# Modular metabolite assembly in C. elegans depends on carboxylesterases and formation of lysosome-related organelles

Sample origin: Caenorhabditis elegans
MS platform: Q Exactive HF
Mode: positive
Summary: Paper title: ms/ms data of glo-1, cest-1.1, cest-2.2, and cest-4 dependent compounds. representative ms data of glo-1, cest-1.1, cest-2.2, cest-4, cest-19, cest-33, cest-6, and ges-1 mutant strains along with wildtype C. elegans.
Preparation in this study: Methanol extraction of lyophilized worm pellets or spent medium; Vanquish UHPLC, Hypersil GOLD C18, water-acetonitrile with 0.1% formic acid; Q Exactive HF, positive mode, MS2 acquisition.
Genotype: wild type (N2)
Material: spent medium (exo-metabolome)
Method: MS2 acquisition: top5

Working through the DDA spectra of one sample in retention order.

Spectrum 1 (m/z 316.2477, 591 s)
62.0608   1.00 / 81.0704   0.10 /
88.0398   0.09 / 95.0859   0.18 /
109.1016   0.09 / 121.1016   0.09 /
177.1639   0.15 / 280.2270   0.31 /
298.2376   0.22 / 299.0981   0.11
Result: The ion is C17H34NO4+.
Peaks: 298.2376 C17H32NO3+ | 280.2270 C17H30NO2+ | 121.1016 C9H13+ | 109.1016 C8H13+ | 95.0859 C7H11+ | 88.0398 C3H6NO2+ | 81.0704 C6H9+ | 62.0608 C2H8NO+

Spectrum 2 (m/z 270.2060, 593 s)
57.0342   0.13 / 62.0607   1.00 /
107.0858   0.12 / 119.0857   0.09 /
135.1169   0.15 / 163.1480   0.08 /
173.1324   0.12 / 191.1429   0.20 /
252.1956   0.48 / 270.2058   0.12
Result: The ion is C15H28NO3+. Class: Organonitrogen compounds.
Peaks: 270.2058 C15H28NO3+ precursor | 252.1956 C15H26NO2+ | 191.1429 C13H19O+ | 173.1324 C13H17+ | 163.1480 C12H19+ | 135.1169 C10H15+ | 119.0857 C9H11+ | 107.0858 C8H11+ | 62.0607 C2H8NO+ | 57.0342 C3H5O+

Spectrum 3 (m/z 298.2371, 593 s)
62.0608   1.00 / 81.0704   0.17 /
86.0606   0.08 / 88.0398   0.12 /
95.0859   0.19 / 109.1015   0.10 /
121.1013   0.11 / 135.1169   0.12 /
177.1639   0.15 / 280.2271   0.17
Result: The ion is C17H32NO3+.
Peaks: 280.2271 C17H30NO2+ | 177.1639 C13H21+ | 135.1169 C10H15+ | 121.1013 C9H13+ | 109.1015 C8H13+ | 95.0859 C7H11+ | 88.0398 C3H6NO2+ | 86.0606 C4H8NO+ | 81.0704 C6H9+ | 62.0608 C2H8NO+

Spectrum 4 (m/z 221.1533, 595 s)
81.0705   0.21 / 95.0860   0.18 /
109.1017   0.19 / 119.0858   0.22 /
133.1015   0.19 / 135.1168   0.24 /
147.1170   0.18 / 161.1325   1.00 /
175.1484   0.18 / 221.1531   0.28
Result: The ion is C14H21O2+.
Peaks: 221.1531 C14H21O2+ precursor | 175.1484 C13H19+ | 161.1325 C12H17+ | 147.1170 C11H15+ | 135.1168 C10H15+ | 133.1015 C10H13+ | 119.0858 C9H11+ | 109.1017 C8H13+ | 95.0860 C7H11+ | 81.0705 C6H9+
Possible structures (probability): 1-oxacyclopentadeca-7,10,13-trien-2-one, O=C1CCCCC=CCC=CCC=CCO1 as [M+H]+: 6% | 1a,1b-dihomo-jasmonic acid, CCC=CCC1C(=O)CCC1CCCC(=O)O as [M+H-H2O]+: 6% | C=C1CCC=C(C)CCC2CC(=O)OCC12 as [M+H]+: 3% | none of these: 85%

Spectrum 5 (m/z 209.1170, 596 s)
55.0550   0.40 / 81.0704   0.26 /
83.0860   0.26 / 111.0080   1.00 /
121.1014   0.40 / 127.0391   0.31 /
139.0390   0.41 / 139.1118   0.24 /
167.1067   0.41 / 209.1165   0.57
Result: The ion is C12H17O3+.
Peaks: 209.1165 C12H17O3+ precursor | 167.1067 C10H15O2+ | 139.1118 C9H15O+ | 139.0390 C7H7O3+ | 127.0391 C6H7O3+ | 121.1014 C9H13+ | 111.0080 C5H3O3+ | 83.0860 C6H11+ | 81.0704 C6H9+ | 55.0550 C4H7+

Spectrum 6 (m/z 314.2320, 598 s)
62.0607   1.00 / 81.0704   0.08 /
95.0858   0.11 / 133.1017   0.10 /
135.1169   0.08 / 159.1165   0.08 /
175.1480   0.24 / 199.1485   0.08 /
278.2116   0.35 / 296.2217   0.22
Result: The ion is C17H32NO4+.
Peaks: 278.2116 C17H28NO2+ | 199.1485 C15H19+ | 159.1165 C12H15+ | 135.1169 C10H15+ | 133.1017 C10H13+ | 95.0858 C7H11+ | 81.0704 C6H9+ | 62.0607 C2H8NO+

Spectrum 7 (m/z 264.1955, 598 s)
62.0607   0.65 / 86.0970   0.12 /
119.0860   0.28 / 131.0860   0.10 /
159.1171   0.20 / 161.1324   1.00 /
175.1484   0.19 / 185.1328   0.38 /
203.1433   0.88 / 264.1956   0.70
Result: NAE 14:4, C16H25NO2, [M+H]+; N-acylethanolamine by its class-specific fragments. The chain is known only by its carbons and double bonds.
Peaks: 264.1956 C16H26NO2+ precursor | 203.1433 C14H19O+ | 185.1328 C14H17+ | 175.1484 C13H19+ | 161.1324 C12H17+ | 159.1171 C12H15+ | 131.0860 C10H11+ | 119.0860 C9H11+ | 62.0607 C2H8NO+

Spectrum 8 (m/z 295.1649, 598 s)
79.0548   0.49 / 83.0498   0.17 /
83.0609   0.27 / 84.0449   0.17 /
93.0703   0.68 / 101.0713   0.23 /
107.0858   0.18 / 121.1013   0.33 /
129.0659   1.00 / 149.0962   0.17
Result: Ion C15H23N2O4+, likely [M+H]+ of C15H22N2O4; structure open. Class: Carboxylic acids and derivatives.
Peaks: 149.0962 C10H13O+ | 129.0659 C5H9N2O2+ | 121.1013 C9H13+ | 107.0858 C8H11+ | 101.0713 C4H9N2O+ | 93.0703 C7H9+ | 84.0449 C4H6NO+ | 83.0609 C4H7N2+ | 83.0498 C5H7O+ | 79.0548 C6H7+

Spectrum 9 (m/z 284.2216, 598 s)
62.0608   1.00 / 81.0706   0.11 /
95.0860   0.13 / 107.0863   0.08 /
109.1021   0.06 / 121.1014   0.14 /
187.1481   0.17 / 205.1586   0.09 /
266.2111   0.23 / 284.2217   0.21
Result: The ion is C16H30NO3+.
Peaks: 284.2217 C16H30NO3+ precursor | 205.1586 C14H21O+ | 187.1481 C14H19+ | 121.1014 C9H13+ | 109.1021 C8H13+ | 107.0863 C8H11+ | 95.0860 C7H11+ | 81.0706 C6H9+ | 62.0608 C2H8NO+

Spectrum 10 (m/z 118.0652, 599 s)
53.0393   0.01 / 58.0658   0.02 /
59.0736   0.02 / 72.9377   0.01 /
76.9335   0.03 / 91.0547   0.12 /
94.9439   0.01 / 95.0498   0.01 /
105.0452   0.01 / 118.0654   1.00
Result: The ion is C8H8N+. Possibly formed in the source.
Peaks: 118.0654 C8H8N+ precursor | 91.0547 C7H7+ | 53.0393 C4H5+

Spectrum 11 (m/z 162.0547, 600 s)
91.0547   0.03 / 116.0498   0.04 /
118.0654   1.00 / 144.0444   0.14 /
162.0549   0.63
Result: Indole-3-carboxylic acid, C9H7NO2, [M+H]+, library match (level 2). SMILES O=C(O)c1c[nH]c2ccccc12 Stereochemistry is not determined. Class: Organoheterocyclic compounds / Indoles and derivatives.
Peaks: 162.0549 C9H8NO2+ precursor | 144.0444 C9H6NO+ | 118.0654 C8H8N+ | 116.0498 C8H6N+ | 91.0547 C7H7+

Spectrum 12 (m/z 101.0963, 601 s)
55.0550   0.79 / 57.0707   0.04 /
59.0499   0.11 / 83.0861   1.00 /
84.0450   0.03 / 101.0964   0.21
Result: The ion is C6H13O+. Possibly formed in the source.
Peaks: 101.0964 C6H13O+ precursor | 83.0861 C6H11+ | 59.0499 C3H7O+ | 55.0550 C4H7+

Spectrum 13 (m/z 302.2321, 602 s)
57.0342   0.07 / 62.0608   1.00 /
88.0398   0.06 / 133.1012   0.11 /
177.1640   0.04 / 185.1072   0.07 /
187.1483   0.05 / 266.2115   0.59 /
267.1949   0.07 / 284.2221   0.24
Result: Ion C16H32NO4+, likely [M+H]+ of C16H31NO4; structure open.
Peaks: 284.2221 C16H30NO3+ | 266.2115 C16H28NO2+ | 187.1483 C14H19+ | 177.1640 C13H21+ | 133.1012 C10H13+ | 88.0398 C3H6NO2+ | 62.0608 C2H8NO+ | 57.0342 C3H5O+

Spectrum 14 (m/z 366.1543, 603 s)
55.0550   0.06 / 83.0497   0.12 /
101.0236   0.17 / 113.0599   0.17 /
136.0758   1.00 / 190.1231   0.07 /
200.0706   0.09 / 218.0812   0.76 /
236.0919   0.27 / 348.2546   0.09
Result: The ion is C18H24NO7+.
Peaks: 236.0919 C12H14NO4+ | 218.0812 C12H12NO3+ | 200.0706 C12H10NO2+ | 190.1231 C12H16NO+ | 136.0758 C8H10NO+ | 113.0599 C6H9O2+ | 101.0236 C4H5O3+ | 83.0497 C5H7O+ | 55.0550 C4H7+

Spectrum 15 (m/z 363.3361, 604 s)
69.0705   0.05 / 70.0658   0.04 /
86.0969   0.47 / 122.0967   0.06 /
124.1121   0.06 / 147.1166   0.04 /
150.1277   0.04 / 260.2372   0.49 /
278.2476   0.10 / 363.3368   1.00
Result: The ion is C23H43N2O+.
Peaks: 363.3368 C23H43N2O+ precursor | 260.2372 C18H30N+ | 150.1277 C10H16N+ | 147.1166 C11H15+ | 124.1121 C8H14N+ | 122.0967 C8H12N+ | 86.0969 C5H12N+ | 70.0658 C4H8N+ | 69.0705 C5H9+

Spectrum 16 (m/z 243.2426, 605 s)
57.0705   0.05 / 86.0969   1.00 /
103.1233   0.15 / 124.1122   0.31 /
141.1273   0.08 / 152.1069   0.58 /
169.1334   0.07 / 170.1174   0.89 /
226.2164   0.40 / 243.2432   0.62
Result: Ion C14H31N2O+, likely [M+H]+ of C14H30N2O; structure open. Class: Fatty Acyls.
Peaks: 243.2432 C14H31N2O+ precursor | 226.2164 C14H28NO+ | 141.1273 C9H17O+ | 124.1122 C8H14N+ | 103.1233 C5H15N2+ | 86.0969 C5H12N+ | 57.0705 C4H9+

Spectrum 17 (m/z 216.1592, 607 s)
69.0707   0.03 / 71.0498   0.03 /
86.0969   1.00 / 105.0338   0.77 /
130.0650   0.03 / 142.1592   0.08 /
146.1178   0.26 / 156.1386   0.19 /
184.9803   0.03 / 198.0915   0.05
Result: Ion C11H22NO3+, likely [M+H]+ of C11H21NO3; structure open. Class: Carboxylic acids and derivatives.
Peaks: 156.1386 C9H18NO+ | 146.1178 C7H16NO2+ | 142.1592 C9H20N+ | 105.0338 C7H5O+ | 86.0969 C5H12N+

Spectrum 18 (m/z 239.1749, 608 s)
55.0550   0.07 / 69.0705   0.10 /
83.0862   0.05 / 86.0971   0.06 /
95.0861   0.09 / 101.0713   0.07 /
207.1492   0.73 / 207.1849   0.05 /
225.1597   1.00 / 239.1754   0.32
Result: Best ion formula, uncertain: C13H23N2O2+.
Peaks: 239.1754 C13H23N2O2+ precursor | 225.1597 C12H21N2O2+ | 207.1492 C12H19N2O+ | 101.0713 C4H9N2O+ | 95.0861 C7H11+ | 86.0971 C5H12N+ | 83.0862 C6H11+ | 69.0705 C5H9+ | 55.0550 C4H7+

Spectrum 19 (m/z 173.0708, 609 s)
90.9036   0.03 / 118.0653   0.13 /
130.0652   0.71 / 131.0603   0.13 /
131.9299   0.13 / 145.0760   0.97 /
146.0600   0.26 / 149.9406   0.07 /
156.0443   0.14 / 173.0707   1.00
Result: The ion is C10H9N2O+.
Peaks: 173.0707 C10H9N2O+ precursor | 156.0443 C10H6NO+ | 146.0600 C9H8NO+ | 145.0760 C9H9N2+ | 131.0603 C8H7N2+ | 130.0652 C9H8N+ | 118.0653 C8H8N+

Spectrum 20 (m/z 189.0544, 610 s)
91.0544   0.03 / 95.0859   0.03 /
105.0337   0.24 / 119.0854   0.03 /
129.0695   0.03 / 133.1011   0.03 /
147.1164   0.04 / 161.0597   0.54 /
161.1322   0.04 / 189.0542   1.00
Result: The ion is C11H9O3+.
Peaks: 189.0542 C11H9O3+ precursor | 161.0597 C10H9O2+ | 105.0337 C7H5O+ | 91.0544 C7H7+
Possible structures for C11H8O3 [M+H]+ (probability): 4-Methoxy-1,2-naphthoquinone, COC1=CC(=O)C(=O)c2ccccc21: 8% | 2-Methoxy-1,4-naphthoquinone, COC1=CC(=O)c2ccccc2C1=O: 3% | none of these: 89%

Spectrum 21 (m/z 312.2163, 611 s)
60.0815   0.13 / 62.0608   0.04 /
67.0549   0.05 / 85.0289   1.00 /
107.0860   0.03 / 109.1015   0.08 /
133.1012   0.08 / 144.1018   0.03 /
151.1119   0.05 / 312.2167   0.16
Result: Fragments are those of a acylcarnitine. Mass fits CAR 10:2, C17H29NO4, as [M+H]+. The chain is known only by its carbons and double bonds.
Peaks: 312.2167 C17H30NO4+ precursor | 151.1119 C10H15O+ | 133.1012 C10H13+ | 109.1015 C8H13+ | 85.0289 C4H5O2+ | 67.0549 C5H7+ | 60.0815 C3H10N+

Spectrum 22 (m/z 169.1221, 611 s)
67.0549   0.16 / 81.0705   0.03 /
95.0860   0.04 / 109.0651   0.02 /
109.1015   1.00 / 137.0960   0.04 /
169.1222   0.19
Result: The ion is C10H17O2+.
Peaks: 169.1222 C10H17O2+ precursor | 137.0960 C9H13O+ | 109.1015 C8H13+ | 95.0860 C7H11+ | 67.0549 C5H7+

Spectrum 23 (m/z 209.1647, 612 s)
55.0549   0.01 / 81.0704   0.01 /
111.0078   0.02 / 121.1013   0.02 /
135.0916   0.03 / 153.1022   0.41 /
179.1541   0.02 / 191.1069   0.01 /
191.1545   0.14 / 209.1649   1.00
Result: Best ion formula, uncertain: C12H21N2O+.
Peaks: 209.1649 C12H21N2O+ precursor | 191.1545 C12H19N2+ | 179.1541 C11H19N2+ | 153.1022 C8H13N2O+ | 135.0916 C8H11N2+

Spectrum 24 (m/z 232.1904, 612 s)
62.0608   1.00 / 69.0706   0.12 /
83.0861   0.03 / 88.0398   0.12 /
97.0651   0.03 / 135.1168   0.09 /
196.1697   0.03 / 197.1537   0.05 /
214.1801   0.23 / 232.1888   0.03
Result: Ion C12H26NO3+, likely [M+H]+ of C12H25NO3; structure open. Class: Organonitrogen compounds.
Peaks: 232.1888 C12H26NO3+ precursor | 214.1801 C12H24NO2+ | 197.1537 C12H21O2+ | 135.1168 C10H15+ | 88.0398 C3H6NO2+ | 69.0706 C5H9+ | 62.0608 C2H8NO+
Possible structures for C12H25NO3 [M+H]+ (probability): CCCCCCCC(O)CC(=O)NCCO (in silico): 17% | none of these: 83%

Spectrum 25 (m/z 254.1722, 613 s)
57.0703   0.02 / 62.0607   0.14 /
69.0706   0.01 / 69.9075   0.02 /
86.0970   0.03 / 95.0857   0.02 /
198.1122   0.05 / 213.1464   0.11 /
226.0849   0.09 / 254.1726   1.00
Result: Ion C12H25NNaO3+, likely [M+Na]+ of C12H25NO3; structure open. Another ion of the same compound would help confirm this.
Peaks: 254.1726 C12H25NNaO3+ precursor | 213.1464 C10H22NaO3+ | 95.0857 C7H11+ | 86.0970 C5H12N+ | 69.0706 C5H9+ | 62.0607 C2H8NO+ | 57.0703 C4H9+

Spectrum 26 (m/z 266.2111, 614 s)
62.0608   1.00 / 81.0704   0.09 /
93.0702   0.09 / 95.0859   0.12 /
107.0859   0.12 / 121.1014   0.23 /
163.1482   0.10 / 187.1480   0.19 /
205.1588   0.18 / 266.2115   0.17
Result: Lipid: NAE 14:3 (C16H27NO2, [M+H]+).
Peaks: 266.2115 C16H28NO2+ precursor | 205.1588 C14H21O+ | 187.1480 C14H19+ | 163.1482 C12H19+ | 121.1014 C9H13+ | 107.0859 C8H11+ | 95.0859 C7H11+ | 93.0702 C7H9+ | 81.0704 C6H9+ | 62.0608 C2H8NO+

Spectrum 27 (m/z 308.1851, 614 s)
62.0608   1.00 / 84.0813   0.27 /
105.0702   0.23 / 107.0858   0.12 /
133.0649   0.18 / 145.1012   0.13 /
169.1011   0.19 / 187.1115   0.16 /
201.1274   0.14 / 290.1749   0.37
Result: The ion is C17H26NO4+.
Peaks: 201.1274 C14H17O+ | 187.1115 C13H15O+ | 169.1011 C13H13+ | 145.1012 C11H13+ | 133.0649 C9H9O+ | 107.0858 C8H11+ | 105.0702 C8H9+ | 84.0813 C5H10N+ | 62.0608 C2H8NO+

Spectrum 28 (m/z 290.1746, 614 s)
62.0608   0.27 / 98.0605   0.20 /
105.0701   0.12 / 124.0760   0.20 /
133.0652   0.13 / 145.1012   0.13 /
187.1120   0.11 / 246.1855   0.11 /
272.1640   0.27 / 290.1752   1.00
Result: The ion is C17H24NO3+.
Peaks: 290.1752 C17H24NO3+ precursor | 246.1855 C16H24NO+ | 187.1120 C13H15O+ | 145.1012 C11H13+ | 133.0652 C9H9O+ | 124.0760 C7H10NO+ | 105.0701 C8H9+ | 98.0605 C5H8NO+ | 62.0608 C2H8NO+

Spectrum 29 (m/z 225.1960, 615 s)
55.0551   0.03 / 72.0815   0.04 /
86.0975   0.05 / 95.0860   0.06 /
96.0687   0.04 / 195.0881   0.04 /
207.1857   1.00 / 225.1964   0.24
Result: Ion C13H25N2O+, likely [M+H]+ of C13H24N2O; structure open.
Peaks: 225.1964 C13H25N2O+ precursor | 207.1857 C13H23N2+ | 95.0860 C7H11+ | 86.0975 C5H12N+ | 72.0815 C4H10N+
Possible structures for C13H24N2O [M+H]+ (probability): CC(C)CCCCCCC(O)c1cnc[nH]1 (in silico): 5% | CCC12CN3CC(C)(CN(C1)C3(C)C)C2O: 3% | CC(C)C1CC2(C)NC(=O)CCCCC2N1: 3% | none of these: 89%

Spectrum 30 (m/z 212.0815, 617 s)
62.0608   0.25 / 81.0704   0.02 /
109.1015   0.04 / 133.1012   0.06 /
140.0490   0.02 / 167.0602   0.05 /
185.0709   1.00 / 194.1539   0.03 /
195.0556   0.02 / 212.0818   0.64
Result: Ion C12H10N3O+, likely [M+H]+ of C12H9N3O; structure open.
Peaks: 212.0818 C12H10N3O+ precursor | 185.0709 C11H9N2O+ | 167.0602 C11H7N2+
Possible structures for C12H9N3O [M+H]+ (probability): 9H-Pyrido[3,4-b]indole-1-carboxamide, NC(=O)c1nccc2c1[nH]c1ccccc12: 25% | 9H-pyrido[3,4-b]indole-3-carboxamide, NC(=O)c1cc2c(cn1)[nH]c1ccccc12: 12% | none of these: 63%

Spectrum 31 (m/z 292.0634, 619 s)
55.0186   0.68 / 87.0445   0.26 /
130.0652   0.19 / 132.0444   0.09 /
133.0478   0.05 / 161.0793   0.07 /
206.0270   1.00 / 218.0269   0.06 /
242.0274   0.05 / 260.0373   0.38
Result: Ion C14H14NO4S+, likely [M+H]+ of C14H13NO4S; structure open.
Peaks: 242.0274 C13H8NO2S+ | 218.0269 C11H8NO2S+ | 206.0270 C10H8NO2S+ | 132.0444 C8H6NO+ | 130.0652 C9H8N+ | 87.0445 C4H7O2+ | 55.0186 C3H3O+
Possible structures for C14H13NO4S [M+H]+ (probability): COC(=O)CCSC1=C(N)C(=O)c2ccccc2C1=O (in silico): 18% | none of these: 82%

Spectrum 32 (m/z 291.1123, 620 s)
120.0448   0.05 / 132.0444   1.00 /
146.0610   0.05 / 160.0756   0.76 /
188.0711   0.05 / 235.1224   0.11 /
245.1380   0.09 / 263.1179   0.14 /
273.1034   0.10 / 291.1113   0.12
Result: Ion C18H15N2O2+, likely [M+H]+ of C18H14N2O2; structure open.
Peaks: 291.1113 C18H15N2O2+ precursor | 273.1034 C18H13N2O+ | 263.1179 C17H15N2O+ | 188.0711 C11H10NO2+ | 160.0756 C10H10NO+ | 146.0610 C9H8NO+ | 132.0444 C8H6NO+ | 120.0448 C7H6NO+
Possible structures for C18H14N2O2 [M+H]+ (probability): C#Cc1ccccc1NC(=O)Cc1c[nH]c2ccc(O)cc12 (in silico): 20% | O=C1c2ccccc2N2C(=O)c3ccccc3N3CCC1C32: 9% | none of these: 71%

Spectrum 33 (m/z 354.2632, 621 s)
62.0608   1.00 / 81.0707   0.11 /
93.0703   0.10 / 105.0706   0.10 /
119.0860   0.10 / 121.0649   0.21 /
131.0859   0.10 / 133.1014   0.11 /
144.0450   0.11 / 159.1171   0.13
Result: The ion is C20H36NO4+.
Peaks: 159.1171 C12H15+ | 144.0450 C9H6NO+ | 133.1014 C10H13+ | 131.0859 C10H11+ | 121.0649 C8H9O+ | 119.0860 C9H11+ | 105.0706 C8H9+ | 93.0703 C7H9+ | 81.0707 C6H9+ | 62.0608 C2H8NO+

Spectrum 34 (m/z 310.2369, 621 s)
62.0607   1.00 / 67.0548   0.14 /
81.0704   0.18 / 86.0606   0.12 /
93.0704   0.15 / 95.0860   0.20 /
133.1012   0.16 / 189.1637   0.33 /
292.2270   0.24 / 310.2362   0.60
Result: The ion is C18H32NO3+.
Peaks: 310.2362 C18H32NO3+ precursor | 189.1637 C14H21+ | 133.1012 C10H13+ | 95.0860 C7H11+ | 93.0704 C7H9+ | 86.0606 C4H8NO+ | 81.0704 C6H9+ | 67.0548 C5H7+ | 62.0607 C2H8NO+

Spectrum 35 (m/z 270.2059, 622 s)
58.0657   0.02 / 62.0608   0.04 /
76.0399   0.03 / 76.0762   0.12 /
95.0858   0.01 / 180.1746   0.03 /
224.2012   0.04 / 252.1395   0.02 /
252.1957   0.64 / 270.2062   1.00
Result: The ion is C15H28NO3+.
Peaks: 270.2062 C15H28NO3+ precursor | 252.1957 C15H26NO2+ | 224.2012 C14H26NO+ | 180.1746 C12H22N+ | 76.0762 C3H10NO+ | 76.0399 C2H6NO2+ | 62.0608 C2H8NO+

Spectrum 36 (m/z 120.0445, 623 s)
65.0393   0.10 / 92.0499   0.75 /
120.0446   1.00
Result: The ion is C7H6NO+.
Peaks: 120.0446 C7H6NO+ precursor | 92.0499 C6H6N+ | 65.0393 C5H5+

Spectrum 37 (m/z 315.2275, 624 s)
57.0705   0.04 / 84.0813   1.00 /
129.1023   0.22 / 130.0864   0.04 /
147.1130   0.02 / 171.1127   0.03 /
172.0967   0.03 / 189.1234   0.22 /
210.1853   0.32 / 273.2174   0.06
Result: Level 3: related to the [M+H]+ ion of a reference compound, CC(=O)NC(CCCCNC1CCCC1)C(=O)O, with +C3H6O (+58.0419 Da). (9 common, 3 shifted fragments) That gives C16H30N2O4 ([M+H]+). Treat the relationship as a lead only.
Peaks: 273.2174 C14H29N2O3+ | 210.1853 C13H24NO+ | 189.1234 C8H17N2O3+ | 172.0967 C8H14NO3+ | 171.1127 C8H15N2O2+ | 147.1130 C6H15N2O2+ | 130.0864 C6H12NO2+ | 129.1023 C6H13N2O+ | 84.0813 C5H10N+

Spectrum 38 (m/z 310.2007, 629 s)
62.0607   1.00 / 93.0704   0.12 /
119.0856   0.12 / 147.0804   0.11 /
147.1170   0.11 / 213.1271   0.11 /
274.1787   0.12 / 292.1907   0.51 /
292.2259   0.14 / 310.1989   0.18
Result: The ion is C17H28NO4+.
Peaks: 310.1989 C17H28NO4+ precursor | 292.1907 C17H26NO3+ | 213.1271 C15H17O+ | 147.1170 C11H15+ | 147.0804 C10H11O+ | 119.0856 C9H11+ | 93.0704 C7H9+ | 62.0607 C2H8NO+
